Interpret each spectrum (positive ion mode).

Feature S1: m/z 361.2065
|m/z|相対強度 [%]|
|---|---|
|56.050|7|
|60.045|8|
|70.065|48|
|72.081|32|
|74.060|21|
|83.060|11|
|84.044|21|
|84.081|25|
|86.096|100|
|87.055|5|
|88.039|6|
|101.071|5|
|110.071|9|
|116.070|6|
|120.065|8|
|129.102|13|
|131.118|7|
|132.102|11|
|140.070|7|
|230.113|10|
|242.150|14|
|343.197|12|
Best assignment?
Likely formula C15H28N4O6 ([M+H]+, ion C15H29N4O6+). Elutes at 44 s.
Assigned peaks: 56.050 C3H6N+ | 60.045 C2H6NO+ | 70.065 C4H8N+ | 72.081 C4H10N+ | 74.060 C3H8NO+ | 83.060 C4H7N2+ | 84.044 C4H6NO+ | 84.081 C5H10N+ | 86.096 C5H12N+ | 87.055 C3H7N2O+ | 88.039 C3H6NO2+ | 101.071 C4H9N2O+ | 110.071 C5H8N3+ | 116.070 C5H10NO2+ | 120.065 C4H10NO3+ | 129.102 C6H13N2O+ | 131.118 C6H15N2O+ | 132.102 C6H14NO2+ | 140.070 C7H10NO2+ | 230.113 C9H16N3O4+ | 242.150 C11H20N3O3+ | 343.197 C15H27N4O5+ (H2O lost)

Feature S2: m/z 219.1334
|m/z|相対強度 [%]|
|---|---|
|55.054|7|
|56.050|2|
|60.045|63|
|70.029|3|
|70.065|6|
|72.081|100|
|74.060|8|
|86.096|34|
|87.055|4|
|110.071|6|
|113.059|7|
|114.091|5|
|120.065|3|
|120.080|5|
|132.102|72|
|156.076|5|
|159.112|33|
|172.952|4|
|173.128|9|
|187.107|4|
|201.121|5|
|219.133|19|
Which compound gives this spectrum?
Composition C9H19N2O4+; not identified further. Likely class: Carboxylic acids and derivatives. Elutes at 55 s.
Assigned peaks: 55.054 C4H7+ | 60.045 C2H6NO+ | 70.065 C4H8N+ | 72.081 C4H10N+ | 74.060 C3H8NO+ | 86.096 C5H12N+ | 87.055 C3H7N2O+ | 113.059 C6H9O2+ | 114.091 C6H12NO+ | 120.080 C8H10N+ (CH9NO4 lost) | 132.102 C6H14NO2+ (C3H5NO2 lost) | 159.112 C7H15N2O2+ (C2H4O2 lost) | 173.128 C8H17N2O2+ (CH2O2 lost) | 219.133 precursor

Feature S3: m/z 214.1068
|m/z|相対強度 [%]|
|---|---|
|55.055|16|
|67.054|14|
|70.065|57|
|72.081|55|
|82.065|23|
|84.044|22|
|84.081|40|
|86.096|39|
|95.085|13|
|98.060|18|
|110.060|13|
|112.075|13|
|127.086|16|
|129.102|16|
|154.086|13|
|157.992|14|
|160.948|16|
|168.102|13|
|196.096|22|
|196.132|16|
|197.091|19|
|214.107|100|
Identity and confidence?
Composition C10H16NO4+; not identified further. Elutes at 58 s.
Assigned peaks: 55.055 C4H7+ | 67.054 C5H7+ | 70.065 C4H8N+ | 72.081 C4H10N+ | 82.065 C5H8N+ | 84.044 C4H6NO+ | 84.081 C5H10N+ | 86.096 C5H12N+ | 95.085 C7H11+ | 98.060 C5H8NO+ | 110.060 C6H8NO+ | 112.075 C6H10NO+ | 154.086 C8H12NO2+ (C2H4O2 lost) | 168.102 C9H14NO2+ (CH2O2 lost) | 196.096 C10H14NO3+ (H2O lost) | 214.107 precursor

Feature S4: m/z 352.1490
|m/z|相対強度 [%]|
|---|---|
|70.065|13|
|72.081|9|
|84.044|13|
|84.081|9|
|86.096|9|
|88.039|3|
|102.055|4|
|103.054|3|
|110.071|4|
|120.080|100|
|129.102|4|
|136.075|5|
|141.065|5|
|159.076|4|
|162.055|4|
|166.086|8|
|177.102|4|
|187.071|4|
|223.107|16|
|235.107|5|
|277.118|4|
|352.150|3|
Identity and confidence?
Likely formula C16H21N3O6 ([M+H]+, ion C16H22N3O6+). Likely class: Carboxylic acids and derivatives. Elutes at 62 s.
Structure candidates for C16H21N3O6 [M+H]+, most likely first: NC(CCC(=O)NC(Cc1ccccc1)C(=O)NCC(=O)O)C(=O)O (in silico), p=20% | Glu-Phe-Gly, NC(CCC(=O)O)C(=O)NC(Cc1ccccc1)C(=O)NCC(=O)O, p=4% | Gly-Phe-Glu, NCC(=O)NC(Cc1ccccc1)C(=O)NC(CCC(=O)O)C(=O)O, p=3% | other, p=73%
Assigned peaks: 70.065 C4H8N+ | 72.081 C4H10N+ | 84.044 C4H6NO+ | 84.081 C5H10N+ | 86.096 C5H12N+ | 102.055 C4H8NO2+ | 120.080 C8H10N+ | 129.102 C6H13N2O+ | 136.075 C8H10NO+ | 141.065 C6H9N2O2+ | 162.055 C9H8NO2+ | 166.086 C9H12NO2+ | 177.102 C10H13N2O+ | 223.107 C11H15N2O3+ | 235.107 C12H15N2O3+ | 352.150 precursor

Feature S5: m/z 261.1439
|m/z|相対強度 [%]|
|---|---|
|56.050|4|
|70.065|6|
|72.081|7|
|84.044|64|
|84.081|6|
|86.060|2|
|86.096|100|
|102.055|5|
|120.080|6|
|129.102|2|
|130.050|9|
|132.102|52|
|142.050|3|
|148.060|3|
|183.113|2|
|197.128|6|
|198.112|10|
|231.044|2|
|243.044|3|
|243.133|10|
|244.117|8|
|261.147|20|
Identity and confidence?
gamma-Glutamylleucine, C11H20N2O5, [M+H]+, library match (level 2). SMILES O=C(O)C(N)CCC(=O)NC(CC(C)C)C(=O)O A positional isomer or stereoisomer could give the same spectrum. (Organic acids and derivatives > Carboxylic acids and derivatives). Elutes at 68 s.
Assigned peaks: 56.050 C3H6N+ | 84.044 C4H6NO+ | 86.060 C4H8NO+ | 86.096 C5H12N+ | 102.055 C4H8NO2+ | 130.050 C5H8NO3+ | 132.102 C6H14NO2+ | 142.050 C6H8NO3+ | 198.112 C10H16NO3+ (CH5NO2 lost) | 243.133 C11H19N2O4+ (H2O lost) | 244.117 C11H18NO5+ (NH3 lost)

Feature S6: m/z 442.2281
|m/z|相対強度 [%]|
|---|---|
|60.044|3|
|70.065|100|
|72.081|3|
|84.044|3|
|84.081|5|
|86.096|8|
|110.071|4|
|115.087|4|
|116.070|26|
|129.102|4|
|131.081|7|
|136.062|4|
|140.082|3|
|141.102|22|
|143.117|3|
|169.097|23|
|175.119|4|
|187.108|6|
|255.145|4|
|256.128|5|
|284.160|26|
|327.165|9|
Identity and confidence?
Likely formula C19H31N5O7 ([M+H]+, ion C19H32N5O7+). Likely class: Polypeptides. Elutes at 75 s.
Structure candidates for C19H31N5O7 [M+H]+, most likely first: CC(NC(=O)C1CCCN1C(=O)C(C)NC(=O)C(N)CO)C(=O)N1CCCC1C(=O)O (in silico), p=18% | other, p=82%
Assigned peaks: 70.065 C4H8N+ | 84.081 C5H10N+ | 86.096 C5H12N+ | 110.071 C5H8N3+ | 115.087 C5H11N2O+ | 116.070 C5H10NO2+ | 131.081 C5H11N2O2+ | 141.102 C7H13N2O+ | 169.097 C8H13N2O2+ | 187.108 C8H15N2O3+ | 256.128 C11H18N3O4+ | 284.160 C13H22N3O4+ | 327.165 C14H23N4O5+

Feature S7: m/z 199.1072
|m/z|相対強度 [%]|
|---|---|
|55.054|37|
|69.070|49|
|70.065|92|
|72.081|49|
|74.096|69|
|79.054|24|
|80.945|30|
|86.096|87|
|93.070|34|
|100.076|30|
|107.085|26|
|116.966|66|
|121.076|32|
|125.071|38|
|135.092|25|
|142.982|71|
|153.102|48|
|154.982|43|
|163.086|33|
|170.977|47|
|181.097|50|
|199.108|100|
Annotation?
Composition C9H15N2O3+; not identified further. Elutes at 80 s.
Structure candidates for C9H14N2O3 [M+H]+, most likely first: Metharbital, CCC1(CC)C(=O)NC(=O)N(C)C1=O, p=12% | other, p=88%
Assigned peaks: 55.054 C4H7+ | 69.070 C5H9+ | 70.065 C4H8N+ | 72.081 C4H10N+ | 74.096 C4H12N+ | 79.054 C6H7+ | 86.096 C5H12N+ | 93.070 C7H9+ | 100.076 C5H10NO+ (C4H5NO2 lost) | 107.085 C8H11+ (CH4N2O3 lost) | 121.076 C7H9N2+ (C2H6O3 lost) | 125.071 C6H9N2O+ (C3H6O2 lost) | 135.092 C8H11N2+ (CH2O2 + H2O lost) | 153.102 C8H13N2O+ (CH2O2 lost) | 163.086 C9H11N2O+ (2 H2O lost) | 181.097 C9H13N2O2+ (H2O lost) | 199.108 precursor

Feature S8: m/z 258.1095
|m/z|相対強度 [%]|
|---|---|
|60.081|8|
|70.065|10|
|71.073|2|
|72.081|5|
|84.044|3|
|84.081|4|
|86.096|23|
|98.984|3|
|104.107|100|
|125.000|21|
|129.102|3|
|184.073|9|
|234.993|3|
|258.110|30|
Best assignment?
Unknown. Elutes at 84 s.

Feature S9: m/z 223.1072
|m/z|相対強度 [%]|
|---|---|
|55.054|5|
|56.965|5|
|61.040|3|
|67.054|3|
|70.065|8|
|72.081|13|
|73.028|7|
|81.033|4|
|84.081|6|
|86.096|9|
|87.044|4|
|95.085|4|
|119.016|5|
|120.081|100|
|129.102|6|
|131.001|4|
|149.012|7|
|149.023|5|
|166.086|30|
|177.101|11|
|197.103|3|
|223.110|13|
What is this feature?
Composition C11H15N2O3+; not identified further. Likely class: Carboxylic acids and derivatives. Elutes at 85 s.
Assigned peaks: 55.054 C4H7+ | 70.065 C4H8N+ | 72.081 C4H10N+ | 73.028 C3H5O2+ | 84.081 C5H10N+ | 86.096 C5H12N+ | 120.081 C8H10N+ | 149.023 C8H5O3+ (C3H10N2 lost) | 166.086 C9H12NO2+ (C2H3NO lost) | 177.101 C10H13N2O+ (CH2O2 lost) | 223.110 precursor

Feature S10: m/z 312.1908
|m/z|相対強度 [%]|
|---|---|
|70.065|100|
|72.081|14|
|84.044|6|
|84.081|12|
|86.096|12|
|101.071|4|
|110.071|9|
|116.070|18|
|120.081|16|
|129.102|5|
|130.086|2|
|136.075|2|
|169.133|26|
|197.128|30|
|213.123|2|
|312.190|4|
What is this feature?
Likely formula C15H25N3O4 ([M+H]+, ion C15H26N3O4+). Elutes at 90 s.
Structure candidates for C15H25N3O4 [M+H]+, most likely first: Pro-Val-Pro, CC(C)C(NC(=O)C1CCCN1)C(=O)N1CCCC1C(=O)O, p=30% | Val-pro-pro, CC(C)C(N)C(=O)N1CCCC1C(=O)N1CCCC1C(=O)O, p=12% | other, p=58%
Assigned peaks: 70.065 C4H8N+ | 72.081 C4H10N+ | 84.044 C4H6NO+ | 84.081 C5H10N+ | 86.096 C5H12N+ | 110.071 C5H8N3+ | 116.070 C5H10NO2+ | 120.081 C8H10N+ | 129.102 C6H13N2O+ | 169.133 C9H17N2O+ | 197.128 C10H17N2O2+ | 312.190 precursor

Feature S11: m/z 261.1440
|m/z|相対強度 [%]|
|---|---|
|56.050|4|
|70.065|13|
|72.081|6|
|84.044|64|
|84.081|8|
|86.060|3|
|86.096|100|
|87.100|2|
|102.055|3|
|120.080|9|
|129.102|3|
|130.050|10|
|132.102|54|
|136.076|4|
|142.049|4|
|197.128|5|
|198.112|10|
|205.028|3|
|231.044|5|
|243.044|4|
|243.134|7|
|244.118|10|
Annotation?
Formula C11H20N2O5, ion [M+H]+. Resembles gamma-Glutamylleucine (CC(C)CC(NC(=O)CCC(N)C(=O)O)C(=O)O) but not peak for peak; possibly an isomer. (Organic acids and derivatives > Carboxylic acids and derivatives). Elutes at 99 s.
Assigned peaks: 56.050 C3H6N+ | 84.044 C4H6NO+ | 86.060 C4H8NO+ | 86.096 C5H12N+ | 102.055 C4H8NO2+ | 130.050 C5H8NO3+ | 132.102 C6H14NO2+ | 142.049 C6H8NO3+ | 198.112 C10H16NO3+ (CH5NO2 lost) | 243.134 C11H19N2O4+ (H2O lost) | 244.118 C11H18NO5+ (NH3 lost)

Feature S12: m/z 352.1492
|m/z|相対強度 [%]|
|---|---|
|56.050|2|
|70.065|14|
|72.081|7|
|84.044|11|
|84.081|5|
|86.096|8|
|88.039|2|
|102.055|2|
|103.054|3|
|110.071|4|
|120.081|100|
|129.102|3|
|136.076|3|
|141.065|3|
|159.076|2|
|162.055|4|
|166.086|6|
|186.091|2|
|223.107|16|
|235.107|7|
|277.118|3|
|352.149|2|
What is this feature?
Likely formula C16H21N3O6 ([M+H]+, ion C16H22N3O6+). Elutes at 99 s.
Structure candidates for C16H21N3O6 [M+H]+, most likely first: NC(CCC(=O)NC(Cc1ccccc1)C(=O)NCC(=O)O)C(=O)O (in silico), p=20% | Glu-Phe-Gly, NC(CCC(=O)O)C(=O)NC(Cc1ccccc1)C(=O)NCC(=O)O, p=4% | Gly-Phe-Glu, NCC(=O)NC(Cc1ccccc1)C(=O)NC(CCC(=O)O)C(=O)O, p=3% | other, p=73%
Assigned peaks: 70.065 C4H8N+ | 72.081 C4H10N+ | 84.044 C4H6NO+ | 84.081 C5H10N+ | 86.096 C5H12N+ | 120.081 C8H10N+ | 162.055 C9H8NO2+ | 166.086 C9H12NO2+ | 223.107 C11H15N2O3+ | 235.107 C12H15N2O3+ | 352.149 precursor

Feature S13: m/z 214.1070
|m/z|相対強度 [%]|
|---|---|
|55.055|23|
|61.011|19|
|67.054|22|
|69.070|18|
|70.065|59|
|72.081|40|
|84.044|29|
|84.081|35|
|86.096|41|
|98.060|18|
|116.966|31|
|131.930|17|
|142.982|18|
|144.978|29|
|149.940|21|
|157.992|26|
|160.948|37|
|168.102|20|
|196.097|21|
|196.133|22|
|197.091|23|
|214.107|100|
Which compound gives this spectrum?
Composition C10H16NO4+; not identified further. Elutes at 106 s.
Structure candidates for C10H15NO4 [M+H]+, most likely first: kainic acid, C=C(C)C1CNC(C(=O)O)C1CC(=O)O, p=12% | other, p=88%
Assigned peaks: 55.055 C4H7+ | 67.054 C5H7+ | 69.070 C5H9+ | 70.065 C4H8N+ | 72.081 C4H10N+ | 84.044 C4H6NO+ | 84.081 C5H10N+ | 86.096 C5H12N+ | 98.060 C5H8NO+ | 168.102 C9H14NO2+ (CH2O2 lost) | 196.097 C10H14NO3+ (H2O lost) | 214.107 precursor

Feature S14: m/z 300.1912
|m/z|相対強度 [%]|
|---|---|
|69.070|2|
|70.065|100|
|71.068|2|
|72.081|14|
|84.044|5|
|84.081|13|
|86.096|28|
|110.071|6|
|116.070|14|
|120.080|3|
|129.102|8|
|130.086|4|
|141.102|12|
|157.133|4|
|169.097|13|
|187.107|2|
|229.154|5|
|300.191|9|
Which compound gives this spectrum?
Likely formula C14H25N3O4 ([M+H]+, ion C14H26N3O4+). Likely class: Carboxylic acids and derivatives. Elutes at 124 s.
Structure candidates for C14H25N3O4 [M+H]+, most likely first: Ala-Ile-Pro, CCC(C)C(NC(=O)C(C)N)C(=O)N1CCCC1C(=O)O, p=18% | Ile-Ala-Pro, CCC(C)C(N)C(=O)NC(C)C(=O)N1CCCC1C(=O)O, p=7% | Leu-Ala-Pro, CC(C)CC(N)C(=O)NC(C)C(=O)N1CCCC1C(=O)O, p=6% | other, p=69%
Assigned peaks: 70.065 C4H8N+ | 72.081 C4H10N+ | 84.044 C4H6NO+ | 84.081 C5H10N+ | 86.096 C5H12N+ | 110.071 C5H8N3+ | 116.070 C5H10NO2+ | 129.102 C6H13N2O+ | 141.102 C7H13N2O+ | 157.133 C8H17N2O+ | 169.097 C8H13N2O2+ | 229.154 C11H21N2O3+ (C3H5NO lost) | 300.191 precursor

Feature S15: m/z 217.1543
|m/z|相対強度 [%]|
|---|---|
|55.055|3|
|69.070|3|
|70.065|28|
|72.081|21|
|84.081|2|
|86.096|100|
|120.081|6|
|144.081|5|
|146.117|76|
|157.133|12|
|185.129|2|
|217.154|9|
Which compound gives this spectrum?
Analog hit: H-Leu-Ile-OH | CCC(C)C(NC(=O)C(N)CC(C)C)C(=O)O | [M+H]+ | delta -28.0313 | -C2H4. Likely C10H20N2O3, observed as [M+H]+. The scaffold is a hypothesis. Elutes at 136 s.
Assigned peaks: 55.055 C4H7+ | 69.070 C5H9+ | 70.065 C4H8N+ | 72.081 C4H10N+ | 84.081 C5H10N+ | 86.096 C5H12N+ | 120.081 C8H10N+ (C2H11NO3 lost) | 146.117 C7H16NO2+ (C3H5NO lost) | 157.133 C8H17N2O+ (C2H4O2 lost) | 217.154 precursor

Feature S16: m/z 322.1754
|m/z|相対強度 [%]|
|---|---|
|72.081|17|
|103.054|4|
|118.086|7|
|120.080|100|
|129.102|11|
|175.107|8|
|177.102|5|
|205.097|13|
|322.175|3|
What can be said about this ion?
Likely formula C16H23N3O4 ([M+H]+, ion C16H24N3O4+). Elutes at 136 s.
Assigned peaks: 72.081 C4H10N+ | 118.086 C5H12NO2+ | 120.080 C8H10N+ | 129.102 C6H13N2O+ | 175.107 C7H15N2O3+ | 177.102 C10H13N2O+ | 205.097 C11H13N2O2+ | 322.175 precursor

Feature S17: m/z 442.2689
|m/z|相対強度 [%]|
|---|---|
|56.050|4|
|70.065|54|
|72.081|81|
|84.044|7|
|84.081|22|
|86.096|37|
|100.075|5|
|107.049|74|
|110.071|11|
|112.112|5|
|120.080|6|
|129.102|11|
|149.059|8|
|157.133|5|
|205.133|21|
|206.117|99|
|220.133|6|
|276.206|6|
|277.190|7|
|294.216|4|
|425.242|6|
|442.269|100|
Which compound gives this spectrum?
Likely formula C25H35N3O4 ([M+H]+, ion C25H36N3O4+). Elutes at 137 s.
Structure candidates for C25H35N3O4 [M+H]+, most likely first: NCCCCN(CCCNC(=O)CCc1ccc(O)cc1)C(=O)CCc1ccc(O)cc1 (in silico), p=17% | O=C(CCc1ccc(O)cc1)NCCCCNCCCNC(=O)CCc1ccc(O)cc1 (in silico), p=3% | other, p=80%
Assigned peaks: 56.050 C3H6N+ | 70.065 C4H8N+ | 72.081 C4H10N+ | 84.044 C4H6NO+ | 84.081 C5H10N+ | 86.096 C5H12N+ | 100.075 C5H10NO+ | 107.049 C7H7O+ | 110.071 C5H8N3+ | 112.112 C7H14N+ | 120.080 C8H10N+ | 129.102 C6H13N2O+ | 149.059 C9H9O2+ | 157.133 C8H17N2O+ | 205.133 C12H17N2O+ | 206.117 C12H16NO2+ | 220.133 C13H18NO2+ | 276.206 C16H26N3O+ | 277.190 C16H25N2O2+ | 294.216 C16H28N3O2+ | 425.242 C25H33N2O4+ (NH3 lost) | 442.269 precursor

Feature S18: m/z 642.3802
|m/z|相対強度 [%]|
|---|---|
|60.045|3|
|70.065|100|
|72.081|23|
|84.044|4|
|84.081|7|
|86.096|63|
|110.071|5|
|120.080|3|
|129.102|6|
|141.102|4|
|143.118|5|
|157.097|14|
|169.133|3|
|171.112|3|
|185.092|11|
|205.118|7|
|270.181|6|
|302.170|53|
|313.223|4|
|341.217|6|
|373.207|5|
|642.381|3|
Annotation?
Likely formula C29H51N7O9 ([M+H]+, ion C29H52N7O9+). Likely class: Polypeptides. Elutes at 139 s.
Structure candidates for C29H51N7O9 [M+H]+, most likely first: CC(C)CC(N)C(=O)NCC(=O)NC(C(=O)NC(C)C(=O)N1CCCC1C(=O)NC(CO)C(=O)NC(C(=O)O)C(C)C)C(C)C (in silico), p=15% | other, p=85%
Assigned peaks: 70.065 C4H8N+ | 72.081 C4H10N+ | 84.044 C4H6NO+ | 84.081 C5H10N+ | 86.096 C5H12N+ | 110.071 C5H8N3+ | 129.102 C6H13N2O+ | 141.102 C7H13N2O+ | 143.118 C7H15N2O+ | 157.097 C7H13N2O2+ | 185.092 C8H13N2O3+ | 205.118 C8H17N2O4+ | 270.181 C13H24N3O3+ | 302.170 C13H24N3O5+ | 341.217 C16H29N4O4+ | 373.207 C16H29N4O6+ | 642.381 precursor

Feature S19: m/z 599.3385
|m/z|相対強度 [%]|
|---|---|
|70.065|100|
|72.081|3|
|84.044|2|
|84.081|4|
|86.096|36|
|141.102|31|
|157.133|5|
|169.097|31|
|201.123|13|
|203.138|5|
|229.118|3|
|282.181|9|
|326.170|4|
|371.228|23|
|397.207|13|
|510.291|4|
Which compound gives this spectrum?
Likely formula C27H46N6O9 ([M+H]+, ion C27H47N6O9+). Likely class: Polypeptides. Elutes at 140 s.
Assigned peaks: 70.065 C4H8N+ | 86.096 C5H12N+ | 141.102 C7H13N2O+ | 157.133 C8H17N2O+ | 169.097 C8H13N2O2+ | 201.123 C9H17N2O3+ | 203.138 C9H19N2O3+ | 282.181 C14H24N3O3+ | 326.170 C15H24N3O5+ | 397.207 C18H29N4O6+ | 510.291 C24H40N5O7+ (C3H7NO2 lost)

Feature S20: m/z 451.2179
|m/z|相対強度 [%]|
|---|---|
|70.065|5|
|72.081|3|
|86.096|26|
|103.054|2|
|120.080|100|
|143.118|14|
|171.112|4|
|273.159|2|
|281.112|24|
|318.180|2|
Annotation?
Likely formula C21H30N4O7 ([M+H]+, ion C21H31N4O7+). Likely class: Polypeptides. Elutes at 140 s.
Assigned peaks: 70.065 C4H8N+ | 86.096 C5H12N+ | 120.080 C8H10N+ | 143.118 C7H15N2O+ | 281.112 C13H17N2O5+

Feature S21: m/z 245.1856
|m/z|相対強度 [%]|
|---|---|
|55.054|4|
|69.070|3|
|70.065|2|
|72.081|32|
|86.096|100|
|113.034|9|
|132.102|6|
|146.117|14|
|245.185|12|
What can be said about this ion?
Likely formula C12H24N2O3 ([M+H]+, ion C12H25N2O3+). Likely class: Carboxylic acids and derivatives. Elutes at 140 s.
Assigned peaks: 72.081 C4H10N+ | 86.096 C5H12N+ | 113.034 C4H5N2O2+ | 132.102 C6H14NO2+ | 146.117 C7H16NO2+ (C5H9NO lost) | 245.185 precursor

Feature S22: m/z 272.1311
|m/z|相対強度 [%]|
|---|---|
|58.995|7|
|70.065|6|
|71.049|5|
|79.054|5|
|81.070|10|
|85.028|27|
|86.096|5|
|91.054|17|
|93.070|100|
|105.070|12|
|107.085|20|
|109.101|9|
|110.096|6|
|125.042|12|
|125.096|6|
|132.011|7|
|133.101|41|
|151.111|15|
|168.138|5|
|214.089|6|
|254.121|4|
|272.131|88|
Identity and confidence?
Ion formula probably C13H22NO3S+. Another ion of the same compound would help confirm this. Elutes at 141 s.
Assigned peaks: 58.995 C2H3S+ | 70.065 C4H8N+ | 71.049 C4H7O+ | 79.054 C6H7+ | 81.070 C6H9+ | 85.028 C4H5O2+ | 86.096 C5H12N+ | 91.054 C7H7+ | 93.070 C7H9+ | 105.070 C8H9+ | 107.085 C8H11+ | 109.101 C8H13+ | 110.096 C7H12N+ | 125.042 C7H9S+ | 125.096 C8H13O+ | 132.011 C4H6NO2S+ | 133.101 C10H13+ | 151.111 C10H15O+ | 168.138 C10H18NO+ | 214.089 C10H16NO2S+ (C3H6O lost) | 254.121 C13H20NO2S+ (H2O lost) | 272.131 precursor

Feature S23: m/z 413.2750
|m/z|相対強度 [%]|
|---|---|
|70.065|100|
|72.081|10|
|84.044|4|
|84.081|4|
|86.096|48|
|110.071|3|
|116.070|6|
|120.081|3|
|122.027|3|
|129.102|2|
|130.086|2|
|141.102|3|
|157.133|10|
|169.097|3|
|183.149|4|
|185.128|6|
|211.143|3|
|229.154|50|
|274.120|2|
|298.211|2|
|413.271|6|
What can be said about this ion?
Likely formula C20H36N4O5 ([M+H]+, ion C20H37N4O5+). Likely class: Polypeptides. Elutes at 141 s.
Assigned peaks: 70.065 C4H8N+ | 72.081 C4H10N+ | 84.044 C4H6NO+ | 86.096 C5H12N+ | 116.070 C5H10NO2+ | 157.133 C8H17N2O+ | 183.149 C10H19N2O+ | 185.128 C9H17N2O2+ | 229.154 C11H21N2O3+ | 413.271 precursor

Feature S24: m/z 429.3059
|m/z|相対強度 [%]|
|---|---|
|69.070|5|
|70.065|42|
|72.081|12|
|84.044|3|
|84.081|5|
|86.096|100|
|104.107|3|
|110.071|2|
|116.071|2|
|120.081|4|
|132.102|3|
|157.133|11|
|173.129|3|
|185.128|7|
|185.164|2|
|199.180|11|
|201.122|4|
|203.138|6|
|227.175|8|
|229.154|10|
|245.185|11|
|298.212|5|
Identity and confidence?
Likely formula C21H40N4O5 ([M+H]+, ion C21H41N4O5+). Elutes at 145 s.
Assigned peaks: 69.070 C5H9+ | 70.065 C4H8N+ | 72.081 C4H10N+ | 84.081 C5H10N+ | 86.096 C5H12N+ | 120.081 C8H10N+ | 157.133 C8H17N2O+ | 185.128 C9H17N2O2+ | 199.180 C11H23N2O+ | 203.138 C9H19N2O3+ | 227.175 C12H23N2O2+ | 229.154 C11H21N2O3+ | 245.185 C12H25N2O3+ | 298.212 C15H28N3O3+

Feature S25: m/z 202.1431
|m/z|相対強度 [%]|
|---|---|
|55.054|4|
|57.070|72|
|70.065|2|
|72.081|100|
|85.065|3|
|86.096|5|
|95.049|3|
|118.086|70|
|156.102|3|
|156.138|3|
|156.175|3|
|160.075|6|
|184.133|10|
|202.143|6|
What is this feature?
Likely formula C10H19NO3 ([M+H]+, ion C10H20NO3+). Likely class: Carboxylic acids and derivatives. Elutes at 146 s.
Structure candidates for C10H19NO3 [M+H]+, most likely first: 3-methyl-2-(2-methylbutanoylamino)butanoic acid, CCC(C)C(=O)NC(C(=O)O)C(C)C (in silico), p=7% | CC(C)CC(=O)NC(C(=O)O)C(C)C, p=4% | other, p=89%
Assigned peaks: 57.070 C4H9+ | 72.081 C4H10N+ | 86.096 C5H12N+ | 118.086 C5H12NO2+ (C5H8O lost) | 184.133 C10H18NO2+ (H2O lost) | 202.143 precursor

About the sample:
Organism or sample type: Mus musculus
Acquired on: Q Exactive
Preparation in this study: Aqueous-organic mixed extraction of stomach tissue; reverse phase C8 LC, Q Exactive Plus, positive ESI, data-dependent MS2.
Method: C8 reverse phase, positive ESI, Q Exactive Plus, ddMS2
Material: stomach tissue
Stomach position: left
Health: Chagas disease (infected)
Time: 12 days
Data set: Mice GIMap Stomach Positive
